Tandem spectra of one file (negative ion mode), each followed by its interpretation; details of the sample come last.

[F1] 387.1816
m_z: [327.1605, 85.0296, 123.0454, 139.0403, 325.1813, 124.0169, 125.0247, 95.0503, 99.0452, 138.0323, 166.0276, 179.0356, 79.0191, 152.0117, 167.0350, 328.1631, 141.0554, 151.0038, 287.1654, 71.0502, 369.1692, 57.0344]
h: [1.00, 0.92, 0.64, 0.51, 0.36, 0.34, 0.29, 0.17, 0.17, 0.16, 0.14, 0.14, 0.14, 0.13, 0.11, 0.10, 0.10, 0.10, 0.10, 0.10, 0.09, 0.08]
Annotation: The ion is C22H27O6-. Energy setting: 27.5.
Annotated peaks: 57.0344 C3H5O-; 71.0502 C4H7O-; 79.0191 C5H3O-; 85.0296 C4H5O2-; 95.0503 C6H7O-; 99.0452 C5H7O2-; 123.0454 C7H7O2-; 124.0169 C6H4O3-•; 125.0247 C6H5O3-; 138.0323 C7H6O3-•; 139.0403 C7H7O3-; 141.0554 C7H9O3-; 152.0117 C7H4O4-•; 166.0276 C8H6O4-•; 167.0350 C8H7O4-; 179.0356 C9H7O4-; 287.1654 C18H23O3- loss of C4H4O3; 325.1813 C21H25O3- loss of CH2O3; 327.1605 C20H23O4- loss of C2H4O2

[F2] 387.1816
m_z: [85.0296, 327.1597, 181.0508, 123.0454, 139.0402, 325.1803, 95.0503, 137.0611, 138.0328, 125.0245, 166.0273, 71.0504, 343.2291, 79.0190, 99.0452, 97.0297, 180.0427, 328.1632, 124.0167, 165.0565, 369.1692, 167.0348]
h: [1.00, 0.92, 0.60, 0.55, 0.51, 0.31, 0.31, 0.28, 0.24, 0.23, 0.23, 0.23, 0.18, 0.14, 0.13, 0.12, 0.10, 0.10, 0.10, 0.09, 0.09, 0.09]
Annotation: The ion is C22H27O6-. Energy setting: 27.5.
Annotated peaks: 71.0504 C4H7O-; 79.0190 C5H3O-; 85.0296 C4H5O2-; 95.0503 C6H7O-; 97.0297 C5H5O2-; 99.0452 C5H7O2-; 123.0454 C7H7O2-; 125.0245 C6H5O3-; 137.0611 C8H9O2-; 138.0328 C7H6O3-•; 139.0402 C7H7O3-; 165.0565 C9H9O3-; 166.0273 C8H6O4-•; 167.0348 C8H7O4-; 180.0427 C9H8O4-•; 181.0508 C9H9O4-

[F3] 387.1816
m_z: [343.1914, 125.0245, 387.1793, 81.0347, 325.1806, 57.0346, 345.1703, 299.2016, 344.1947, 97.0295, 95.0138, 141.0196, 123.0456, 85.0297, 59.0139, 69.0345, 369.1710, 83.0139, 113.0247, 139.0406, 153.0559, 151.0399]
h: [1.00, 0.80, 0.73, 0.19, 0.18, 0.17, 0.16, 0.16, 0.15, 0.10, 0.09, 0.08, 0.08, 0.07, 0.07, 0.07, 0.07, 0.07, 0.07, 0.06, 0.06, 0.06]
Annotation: Unassigned. Energy setting: 27.5.

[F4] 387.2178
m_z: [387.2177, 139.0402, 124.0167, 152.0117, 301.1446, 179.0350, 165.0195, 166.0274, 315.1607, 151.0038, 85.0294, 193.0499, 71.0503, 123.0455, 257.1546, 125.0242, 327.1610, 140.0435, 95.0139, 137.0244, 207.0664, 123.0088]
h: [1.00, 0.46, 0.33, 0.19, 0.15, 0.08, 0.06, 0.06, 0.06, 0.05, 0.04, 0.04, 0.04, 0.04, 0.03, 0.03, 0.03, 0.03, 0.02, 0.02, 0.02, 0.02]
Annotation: The ion is C23H31O5-. Energy setting: 27.5.
Annotated peaks: 71.0503 C4H7O-; 85.0294 C4H5O2-; 95.0139 C5H3O2-; 123.0455 C7H7O2-; 124.0167 C6H4O3-•; 125.0242 C6H5O3-; 137.0244 C7H5O3-; 139.0402 C7H7O3-; 152.0117 C7H4O4-•; 165.0195 C8H5O4-; 166.0274 C8H6O4-•; 179.0350 C9H7O4-; 207.0664 C11H11O4- loss of C12H20O; 257.1546 C17H21O2- loss of C6H10O3; 301.1446 C18H21O4- loss of C5H10O; 315.1607 C19H23O4- loss of C4H8O; 327.1610 C20H23O4- loss of C3H8O; 387.2177 precursor

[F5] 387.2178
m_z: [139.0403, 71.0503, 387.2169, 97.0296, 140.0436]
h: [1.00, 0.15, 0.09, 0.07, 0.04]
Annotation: The ion is C23H31O5-. Energy setting: 27.5.
Annotated peaks: 71.0503 C4H7O-; 97.0296 C5H5O2-; 139.0403 C7H7O3-; 387.2169 precursor

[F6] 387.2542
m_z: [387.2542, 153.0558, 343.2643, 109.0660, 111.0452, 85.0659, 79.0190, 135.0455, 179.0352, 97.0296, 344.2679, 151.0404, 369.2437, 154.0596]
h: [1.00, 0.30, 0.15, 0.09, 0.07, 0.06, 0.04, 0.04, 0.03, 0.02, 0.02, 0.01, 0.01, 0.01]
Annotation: Likely formula C24H36O4 ([M-H]-, ion C24H35O4-). Energy setting: 27.5.
Annotated peaks: 79.0190 C5H3O-; 85.0659 C5H9O-; 97.0296 C5H5O2-; 109.0660 C7H9O-; 111.0452 C6H7O2-; 135.0455 C8H7O2-; 151.0404 C8H7O3-; 153.0558 C8H9O3-; 179.0352 C9H7O4-; 343.2643 C23H35O2- loss of CO2; 369.2437 C24H33O3- loss of H2O; 387.2542 precursor
Candidates for C24H36O4 [M-H]-, with the chance of each: 12% CCCCCC=CCC=CCCCCCC(=O)c1c(O)c(C)c(O)c(C)c1O (in silico); 88% none of these

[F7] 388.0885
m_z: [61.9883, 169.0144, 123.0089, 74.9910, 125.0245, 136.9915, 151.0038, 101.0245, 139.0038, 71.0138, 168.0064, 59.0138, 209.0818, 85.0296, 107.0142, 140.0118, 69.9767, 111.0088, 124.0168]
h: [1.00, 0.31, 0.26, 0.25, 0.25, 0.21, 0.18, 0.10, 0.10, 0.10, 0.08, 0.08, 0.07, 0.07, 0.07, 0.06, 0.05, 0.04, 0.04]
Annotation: Precursor ion composition C15H18NO11-; no structure assigned. Energy setting: 27.5.
Annotated peaks: 59.0138 C2H3O2-; 71.0138 C3H3O2-; 85.0296 C4H5O2-; 101.0245 C4H5O3-; 111.0088 C5H3O3-; 125.0245 C6H5O3-; 169.0144 C7H5O5-; 209.0818 C11H13O4- loss of C4H5NO7

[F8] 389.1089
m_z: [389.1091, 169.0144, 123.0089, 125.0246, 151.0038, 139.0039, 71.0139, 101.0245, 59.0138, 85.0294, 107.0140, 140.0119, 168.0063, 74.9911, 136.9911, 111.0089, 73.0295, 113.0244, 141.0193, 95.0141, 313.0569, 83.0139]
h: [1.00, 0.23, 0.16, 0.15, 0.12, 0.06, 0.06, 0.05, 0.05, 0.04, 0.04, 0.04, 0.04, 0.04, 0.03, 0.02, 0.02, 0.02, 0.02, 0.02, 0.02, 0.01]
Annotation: Likely formula C16H22O11 ([M-H]-, ion C16H21O11-). Energy setting: 27.5.
Annotated peaks: 59.0138 C2H3O2-; 71.0139 C3H3O2-; 73.0295 C3H5O2-; 83.0139 C4H3O2-; 85.0294 C4H5O2-; 95.0141 C5H3O2-; 101.0245 C4H5O3-; 111.0089 C5H3O3-; 113.0244 C5H5O3-; 125.0246 C6H5O3-; 140.0119 C6H4O4-•; 141.0193 C6H5O4-; 168.0063 C7H4O5-•; 169.0144 C7H5O5-; 313.0569 C13H13O9- loss of C3H8O2; 389.1091 precursor
Candidates for C16H22O11 [M-H]-, with the chance of each: 14% CC(O)COC1OC(COC(=O)c2cc(O)c(O)c(O)c2)C(O)C(O)C1O; 5% CC(CO)OC1OC(COC(=O)c2cc(O)c(O)c(O)c2)C(O)C(O)C1O (in silico); 81% none of these

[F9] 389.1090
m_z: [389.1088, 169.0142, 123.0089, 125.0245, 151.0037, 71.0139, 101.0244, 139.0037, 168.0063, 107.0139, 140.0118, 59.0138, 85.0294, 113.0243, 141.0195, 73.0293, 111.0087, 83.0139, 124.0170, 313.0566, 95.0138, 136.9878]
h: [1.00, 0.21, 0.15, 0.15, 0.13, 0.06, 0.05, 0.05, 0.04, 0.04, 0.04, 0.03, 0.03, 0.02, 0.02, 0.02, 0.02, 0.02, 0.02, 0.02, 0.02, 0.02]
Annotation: Likely formula C16H22O11 ([M-H]-, ion C16H21O11-). Energy setting: 27.5.
Annotated peaks: 59.0138 C2H3O2-; 71.0139 C3H3O2-; 73.0293 C3H5O2-; 83.0139 C4H3O2-; 85.0294 C4H5O2-; 95.0138 C5H3O2-; 101.0244 C4H5O3-; 111.0087 C5H3O3-; 113.0243 C5H5O3-; 125.0245 C6H5O3-; 140.0118 C6H4O4-•; 141.0195 C6H5O4-; 168.0063 C7H4O5-•; 169.0142 C7H5O5-; 313.0566 C13H13O9- loss of C3H8O2; 389.1088 precursor
Candidates for C16H22O11 [M-H]-, with the chance of each: 14% CC(O)COC1OC(COC(=O)c2cc(O)c(O)c(O)c2)C(O)C(O)C1O; 5% CC(CO)OC1OC(COC(=O)c2cc(O)c(O)c(O)c2)C(O)C(O)C1O (in silico); 81% none of these

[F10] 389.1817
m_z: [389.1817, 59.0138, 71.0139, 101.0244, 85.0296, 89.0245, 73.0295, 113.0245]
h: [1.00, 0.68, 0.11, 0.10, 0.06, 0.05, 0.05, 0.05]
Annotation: Likely formula C18H30O9 ([M-H]-, ion C18H29O9-). Class: Prenol lipids. Energy setting: 27.5.
Annotated peaks: 59.0138 C2H3O2-; 71.0139 C3H3O2-; 73.0295 C3H5O2-; 85.0296 C4H5O2-; 89.0245 C3H5O3-; 101.0244 C4H5O3-; 113.0245 C5H5O3-; 389.1817 precursor

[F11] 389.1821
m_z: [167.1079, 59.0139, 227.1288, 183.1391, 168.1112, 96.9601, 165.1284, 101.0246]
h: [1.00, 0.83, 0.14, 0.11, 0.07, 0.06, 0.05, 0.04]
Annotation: The ion is C18H29O9-. Energy setting: 27.5.
Annotated peaks: 59.0139 C2H3O2-; 101.0246 C4H5O3-; 165.1284 C11H17O-; 167.1079 C10H15O2-; 183.1391 C11H19O2-; 227.1288 C12H19O4- loss of C6H10O5

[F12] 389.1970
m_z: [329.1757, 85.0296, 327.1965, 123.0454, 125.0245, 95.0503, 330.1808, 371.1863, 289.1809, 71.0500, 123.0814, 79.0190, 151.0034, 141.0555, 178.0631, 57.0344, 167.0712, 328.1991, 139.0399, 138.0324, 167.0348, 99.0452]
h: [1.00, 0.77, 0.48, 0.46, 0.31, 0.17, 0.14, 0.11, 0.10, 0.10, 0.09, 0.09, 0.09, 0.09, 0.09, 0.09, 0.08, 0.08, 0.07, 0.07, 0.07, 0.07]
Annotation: The ion is C22H29O6-. Energy setting: 27.5.
Annotated peaks: 57.0344 C3H5O-; 71.0500 C4H7O-; 79.0190 C5H3O-; 85.0296 C4H5O2-; 95.0503 C6H7O-; 99.0452 C5H7O2-; 123.0454 C7H7O2-; 123.0814 C8H11O-; 125.0245 C6H5O3-; 139.0399 C7H7O3-; 141.0555 C7H9O3-; 167.0348 C8H7O4-; 167.0712 C9H11O3-; 289.1809 C18H25O3- loss of C4H4O3; 327.1965 C21H27O3- loss of CH2O3; 329.1757 C20H25O4- loss of C2H4O2; 371.1863 C22H27O5- loss of H2O

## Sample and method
Source given for the study: Syzygium hancei
Instrument: Q Exactive
Data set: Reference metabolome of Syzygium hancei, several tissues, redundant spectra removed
